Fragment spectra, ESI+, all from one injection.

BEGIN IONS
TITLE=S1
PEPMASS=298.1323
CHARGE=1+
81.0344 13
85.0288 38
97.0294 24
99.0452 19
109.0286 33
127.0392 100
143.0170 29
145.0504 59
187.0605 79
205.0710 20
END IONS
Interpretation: Likely formula C11H20O6S ([M+NH4]+, ion C11H24NO6S+). Class: Organooxygen compounds. (p = 0.97). tR 2.7 min.
Annotated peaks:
81.0344 C5H5O+
85.0288 C4H5O2+
97.0294 C5H5O2+
99.0452 C5H7O2+
109.0286 C6H5O2+
127.0392 C6H7O3+
143.0170 C6H7O2S+
145.0504 C6H9O4+
187.0605 C8H11O5+
205.0710 C8H13O6+ (loss of C3H11NS)

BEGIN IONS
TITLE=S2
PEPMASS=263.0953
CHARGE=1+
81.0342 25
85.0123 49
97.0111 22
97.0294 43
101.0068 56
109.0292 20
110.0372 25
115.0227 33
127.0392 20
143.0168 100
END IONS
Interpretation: Composition C11H19O5S+; not identified further. (p = 0.98). tR 2.7 min.
Annotated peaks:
81.0342 C5H5O+
97.0111 C5H5S+
97.0294 C5H5O2+
109.0292 C6H5O2+
110.0372 C6H6O2+•
127.0392 C6H7O3+
143.0168 C6H7O2S+
Possible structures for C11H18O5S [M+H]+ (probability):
CC(=O)OCC1OC(OC(C)C)C(O)C2SC12 13%
not listed 87%

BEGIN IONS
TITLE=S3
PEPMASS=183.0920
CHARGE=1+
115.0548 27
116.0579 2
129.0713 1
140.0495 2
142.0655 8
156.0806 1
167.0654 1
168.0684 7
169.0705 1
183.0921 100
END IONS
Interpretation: [M+H]+ of C12H10N2: Harman, Cc1nccc2c1[nH]c1ccccc12. Class: Harmala alkaloids. (p = 0.93). tR 2.8 min.
Annotated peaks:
115.0548 C9H7+ (loss of C3H4N2)
140.0495 C10H6N+ (loss of C2H5N)
142.0655 C10H8N+ (loss of C2H3N)
156.0806 C11H10N+ (loss of HCN)
168.0684 C11H8N2+•
183.0921 C12H11N2+ (precursor)
Possible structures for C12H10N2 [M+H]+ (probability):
Harman, Cc1nccc2c1[nH]c1ccccc12 93%
not listed 7%

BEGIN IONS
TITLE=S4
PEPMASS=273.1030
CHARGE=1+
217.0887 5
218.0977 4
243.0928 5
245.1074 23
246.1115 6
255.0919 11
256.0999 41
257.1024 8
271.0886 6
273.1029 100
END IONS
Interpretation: Likely formula C18H12N2O ([M+H]+, ion C18H13N2O+). (p = 0.92). tR 3.5 min.
Annotated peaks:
217.0887 C16H11N+•
218.0977 C16H12N+ (loss of C2HNO)
243.0928 C17H11N2+ (loss of CH2O)
245.1074 C17H13N2+ (loss of CO)
255.0919 C18H11N2+ (loss of H2O)
256.0999 C18H12N2+•
273.1029 C18H13N2O+ (precursor)
Possible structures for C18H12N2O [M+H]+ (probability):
5,7-dihydroindolo[2,3-b]carbazol-6-ol, Oc1c2[nH]c3ccccc3c2cc2c1[nH]c1ccccc12 34%
3-(quinolin-4-ylmethylidene)-1H-indol-2-one, O=C1Nc2ccccc2C1=Cc1ccnc2ccccc12 8%
not listed 58%

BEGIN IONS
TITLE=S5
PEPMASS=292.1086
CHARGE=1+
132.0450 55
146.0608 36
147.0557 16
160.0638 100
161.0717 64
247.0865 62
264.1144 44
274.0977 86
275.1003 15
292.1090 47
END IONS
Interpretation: Likely formula C17H13N3O2 ([M+H]+, ion C17H14N3O2+). Class: Diazanaphthalenes. (p = 0.96). tR 3.5 min.
Annotated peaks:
132.0450 C8H6NO+
146.0608 C9H8NO+
147.0557 C8H7N2O+
160.0638 C9H8N2O+•
161.0717 C9H9N2O+
247.0865 C16H11N2O+ (loss of CH3NO)
264.1144 C16H14N3O+ (loss of CO)
274.0977 C17H12N3O+ (loss of H2O)
292.1090 C17H14N3O2+ (precursor)
Possible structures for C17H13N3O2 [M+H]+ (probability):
O=C1Nc2ccccc2C1Cc1nc2ccccc2c(=O)[nH]1 (in silico) 16%
O=c1c2ccccc2nc2n1C1Nc3ccccc3C1(O)C2 5%
not listed 79%

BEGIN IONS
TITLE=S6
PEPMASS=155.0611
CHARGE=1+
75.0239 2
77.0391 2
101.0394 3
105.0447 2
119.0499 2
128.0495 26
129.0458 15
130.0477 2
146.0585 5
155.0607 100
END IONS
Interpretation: Likely formula C10H6N2 ([M+H]+, ion C10H7N2+). (p = 0.95). tR 3.6 min.
Annotated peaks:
77.0391 C6H5+ (loss of C4H2N2)
101.0394 C8H5+ (loss of C2H2N2)
105.0447 C6H5N2+ (loss of C4H2)
128.0495 C9H6N+ (loss of HCN)
129.0458 C8H5N2+ (loss of C2H2)
155.0607 C10H7N2+ (precursor)

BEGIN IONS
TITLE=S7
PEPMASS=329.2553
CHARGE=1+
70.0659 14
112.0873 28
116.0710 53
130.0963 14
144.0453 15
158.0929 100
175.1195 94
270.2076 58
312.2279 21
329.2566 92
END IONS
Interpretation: Putatively C10:0 N-Acyl Arginine (C16H32N4O3, [M+H]+): CCCCCCCCCC(=O)NC(CCCN=C(N)N)C(=O)O. tR 3.7 min.
Annotated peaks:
112.0873 C5H10N3+
116.0710 C5H10NO2+
158.0929 C6H12N3O2+ (*C(CCCN=C(N)N)C(=O)O)
175.1195 C6H15N4O2+ (*NC(CCCN=C(N)N)C(=O)O)
270.2076 C15H28NO3+ (*CCCC(NC(=O)CCCCCCCCC)C(=O)O)
312.2279 C16H30N3O3+ (loss of NH3)
329.2566 C16H33N4O3+ (precursor)

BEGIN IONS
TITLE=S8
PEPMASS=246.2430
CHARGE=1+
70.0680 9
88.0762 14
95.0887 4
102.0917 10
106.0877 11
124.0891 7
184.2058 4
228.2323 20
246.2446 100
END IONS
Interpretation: Composition C14H32NO2+; not identified further. (p = 1.00). tR 3.7 min.
Annotated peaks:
184.2058 C12H26N+ (loss of C2H6O2)
228.2323 C14H30NO+ (loss of H2O)
246.2446 C14H32NO2+ (precursor)

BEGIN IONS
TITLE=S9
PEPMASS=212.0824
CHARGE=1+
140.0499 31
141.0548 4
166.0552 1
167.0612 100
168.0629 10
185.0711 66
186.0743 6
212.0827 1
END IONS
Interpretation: Likely formula C12H9N3O ([M+H]+, ion C12H10N3O+). (p = 1.00). tR 3.8 min.
Annotated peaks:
140.0499 C10H6N+ (loss of C2H4N2O)
167.0612 C11H7N2+ (loss of CH3NO)
185.0711 C11H9N2O+ (loss of HCN)
212.0827 C12H10N3O+ (precursor)
Possible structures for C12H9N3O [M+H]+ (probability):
9H-Pyrido[3,4-b]indole-1-carboxamide, NC(=O)c1nccc2c1[nH]c1ccccc12 32%
9H-pyrido[3,4-b]indole-3-carboxamide, NC(=O)c1cc2c(cn1)[nH]c1ccccc12 11%
1H-indeno[1,2-b]pyrazine-2-carboxamide, NC(=O)c1cnc2c3ccccc3cc-2[nH]1 5%
not listed 52%

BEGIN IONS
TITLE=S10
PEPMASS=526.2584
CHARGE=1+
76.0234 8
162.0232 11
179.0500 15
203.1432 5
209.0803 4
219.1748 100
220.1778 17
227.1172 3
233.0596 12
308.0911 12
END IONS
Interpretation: Likely formula C25H39N3O7S ([M+H]+, ion C25H40N3O7S+). Class: Carboxylic acids and derivatives. (p = 0.95). tR 3.8 min.
Annotated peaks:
162.0232 C5H8NO3S+
179.0500 C13H7O+
203.1432 C14H19O+
219.1748 C15H23O+
308.0911 C10H18N3O6S+
Possible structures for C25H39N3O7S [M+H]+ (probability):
CC(C)(C)c1cc(CSCC(NC(=O)CCC(N)C(=O)O)C(=O)NCC(=O)O)cc(C(C)(C)C)c1O 30%
not listed 70%

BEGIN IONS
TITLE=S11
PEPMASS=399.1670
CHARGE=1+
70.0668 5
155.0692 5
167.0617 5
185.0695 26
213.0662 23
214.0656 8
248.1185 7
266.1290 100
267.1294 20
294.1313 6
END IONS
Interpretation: Likely formula C20H22N4O5 ([M+H]+, ion C20H23N4O5+). (p = 0.96). tR 4.0 min.
Annotated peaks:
167.0617 C11H7N2+
185.0695 C8H11NO4+•
213.0662 C12H9N2O2+
248.1185 C16H14N3+
266.1290 C16H16N3O+
Possible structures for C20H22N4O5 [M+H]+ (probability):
CC(C)C(NC(=O)c1cc2c(cn1)[nH]c1ccccc12)C(=O)NC(CO)C(=O)O (in silico) 21%
not listed 79%

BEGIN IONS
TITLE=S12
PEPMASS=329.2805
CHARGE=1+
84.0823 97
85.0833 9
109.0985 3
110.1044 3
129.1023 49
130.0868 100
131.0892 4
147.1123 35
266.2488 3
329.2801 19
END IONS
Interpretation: Lys-C12:0, C18H36N2O3, [M+H]+, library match (level 2). SMILES CCCCCCCCCCCC(=O)NC(CCCCN)C(=O)O Chain, branch and double-bond positions are not determined. (Organic acids and derivatives > Carboxylic acids and derivatives). tR 4.0 min.
Annotated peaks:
129.1023 C6H13N2O+
130.0868 C6H12NO2+
147.1123 C6H15N2O2+
266.2488 C17H32NO+ (loss of CH5NO2)
329.2801 C18H37N2O3+ (precursor)

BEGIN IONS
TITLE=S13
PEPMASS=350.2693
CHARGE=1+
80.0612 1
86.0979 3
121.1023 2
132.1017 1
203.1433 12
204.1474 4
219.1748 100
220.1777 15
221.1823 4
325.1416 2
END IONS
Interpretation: Composition C21H36NO3+; not identified further. Class: Carboxylic acids and derivatives. (p = 0.98). tR 4.1 min.
Annotated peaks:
203.1433 C14H19O+
219.1748 C15H23O+

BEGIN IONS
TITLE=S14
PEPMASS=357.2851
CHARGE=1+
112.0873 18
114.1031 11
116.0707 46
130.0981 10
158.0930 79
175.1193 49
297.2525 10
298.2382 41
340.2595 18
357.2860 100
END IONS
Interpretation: [M+H]+, C18H36N4O3, CCCCCCCCCCCC(=O)NC(CCCN=C(N)N)C(=O)O, Arg-C12:0 [level 2] Chain isomers are possible. Class: Organic acids and derivatives / Carboxylic acids and derivatives. tR 4.1 min.
Annotated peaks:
112.0873 C5H10N3+
114.1031 C5H12N3+
116.0707 C5H10NO2+
130.0981 C5H12N3O+
158.0930 C6H12N3O2+
175.1193 C6H15N4O2+
298.2382 C17H32NO3+ (loss of CH5N3)
340.2595 C18H34N3O3+ (loss of NH3)
357.2860 C18H37N4O3+ (precursor)

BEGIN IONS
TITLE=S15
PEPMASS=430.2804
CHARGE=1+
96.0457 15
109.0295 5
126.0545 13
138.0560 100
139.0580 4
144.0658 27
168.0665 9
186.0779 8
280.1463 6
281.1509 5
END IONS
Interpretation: Composition C22H40NO7+; not identified further. Class: Organooxygen compounds. (p = 0.99). tR 4.3 min.
Annotated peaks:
109.0295 C6H5O2+
126.0545 C6H8NO2+
138.0560 C7H8NO2+
144.0658 C6H10NO3+
168.0665 C8H10NO3+
Possible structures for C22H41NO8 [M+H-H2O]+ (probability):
CCCCCCCCCCCC(O)CC(=O)OC1C(O)C(CO)OC(O)C1NC(C)=O 9%
not listed 91%

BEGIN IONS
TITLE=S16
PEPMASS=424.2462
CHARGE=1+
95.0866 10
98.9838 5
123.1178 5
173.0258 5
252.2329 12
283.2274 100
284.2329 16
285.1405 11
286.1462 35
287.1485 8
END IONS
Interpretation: Level 3: LPE 14:1 | C19H38NO7P | [M+H]+. tR 4.4 min.
Annotated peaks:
95.0866 C7H11+
98.9838 H4O4P+
123.1178 C9H15+
252.2329 C16H30NO+
283.2274 C17H31O3+

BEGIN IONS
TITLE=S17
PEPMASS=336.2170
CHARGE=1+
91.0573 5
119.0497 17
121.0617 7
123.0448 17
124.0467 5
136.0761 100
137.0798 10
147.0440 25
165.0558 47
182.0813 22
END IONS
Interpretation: C19H29NO4, seen as [M+H]+. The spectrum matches C10:0 N-Acyl Tyrosine, CCCCCCCCCC(=O)NC(Cc1ccc(O)cc1)C(=O)O (MSI level 2). (Carboxylic acids and derivatives). tR 4.5 min.
Annotated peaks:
119.0497 C8H7O+
123.0448 C7H7O2+
136.0761 C8H10NO+ tyrosine immonium
147.0440 C9H7O2+
165.0558 C9H9O3+ (*C(Cc1ccc(O)cc1)C(=O)O)
182.0813 C9H12NO3+ (*NC(Cc1ccc(O)cc1)C(=O)O)

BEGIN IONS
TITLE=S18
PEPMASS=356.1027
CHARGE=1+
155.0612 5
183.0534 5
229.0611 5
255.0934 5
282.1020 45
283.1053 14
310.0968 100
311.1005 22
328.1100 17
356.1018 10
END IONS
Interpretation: Likely formula C21H13N3O3 ([M+H]+, ion C21H14N3O3+). (p = 0.99). tR 4.6 min.
Annotated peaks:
155.0612 C10H7N2+
229.0611 C12H9N2O3+
255.0934 C18H11N2+
282.1020 C19H12N3+ (loss of C2H2O3)
310.0968 C20H12N3O+ (loss of CH2O2)
328.1100 C20H14N3O2+ (loss of CO)
356.1018 C21H14N3O3+ (precursor)
Possible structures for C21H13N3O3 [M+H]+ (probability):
Pityriacitrin B, O=C(O)c1cc2c([nH]c3ccccc32)c(C(=O)c2c[nH]c3ccccc23)n1 43%
O=C(O)c1cc2c([nH]c3ccccc32)c(=O)c(-c2c[nH]c3ccccc23)n1 10%
not listed 47%

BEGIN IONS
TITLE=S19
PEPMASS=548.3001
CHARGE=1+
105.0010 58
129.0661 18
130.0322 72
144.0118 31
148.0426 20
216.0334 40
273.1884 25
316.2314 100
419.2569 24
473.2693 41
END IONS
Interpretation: Likely formula C25H45N3O8S ([M+H]+, ion C25H46N3O8S+). Class: Carboxylic acids and derivatives. (p = 0.94). tR 4.7 min.
Annotated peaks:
105.0010 C3H5O2S+
129.0661 C5H9N2O2+
130.0322 C5H8NOS+
144.0118 C5H6NO2S+
148.0426 C5H10NO2S+
216.0334 C8H10NO4S+
273.1884 C15H29O2S+
316.2314 C17H34NO2S+
419.2569 C20H39N2O5S+
473.2693 C23H41N2O6S+ (loss of C2H5NO2)
Possible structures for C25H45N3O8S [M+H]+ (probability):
CCCCCCCCCCCCOC(=O)CCSCC(NC(=O)CCC(N)C(=O)O)C(=O)NCC(=O)O (in silico) 20%
not listed 80%

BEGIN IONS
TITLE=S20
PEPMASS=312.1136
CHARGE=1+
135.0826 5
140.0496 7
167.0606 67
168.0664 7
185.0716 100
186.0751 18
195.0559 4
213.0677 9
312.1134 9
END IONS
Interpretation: Likely formula C20H13N3O ([M+H]+, ion C20H14N3O+). (p = 0.99). tR 4.7 min.
Annotated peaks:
140.0496 C10H6N+
167.0606 C11H7N2+
185.0716 C11H9N2O+
195.0559 C12H7N2O+
312.1134 C20H14N3O+ (precursor)
Possible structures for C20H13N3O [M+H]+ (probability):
(1H-Indol-3-yl)(9H-pyrido[3,4-b]indol-1-yl)methanone, O=C(c1c[nH]c2ccccc12)c1nccc2c1[nH]c1ccccc12 50%
Marinoquinoline F, O=C(c1c[nH]c2ccccc12)c1nc2ccccc2c2cc[nH]c12 12%
not listed 38%

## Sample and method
Source: Escherichia coli
MS platform: impact HD
Sample: extract: methanol-water (4:1)
Dataset: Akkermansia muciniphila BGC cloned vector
Keywords: Gut microbiome, Akkermansia muciniphila
Repository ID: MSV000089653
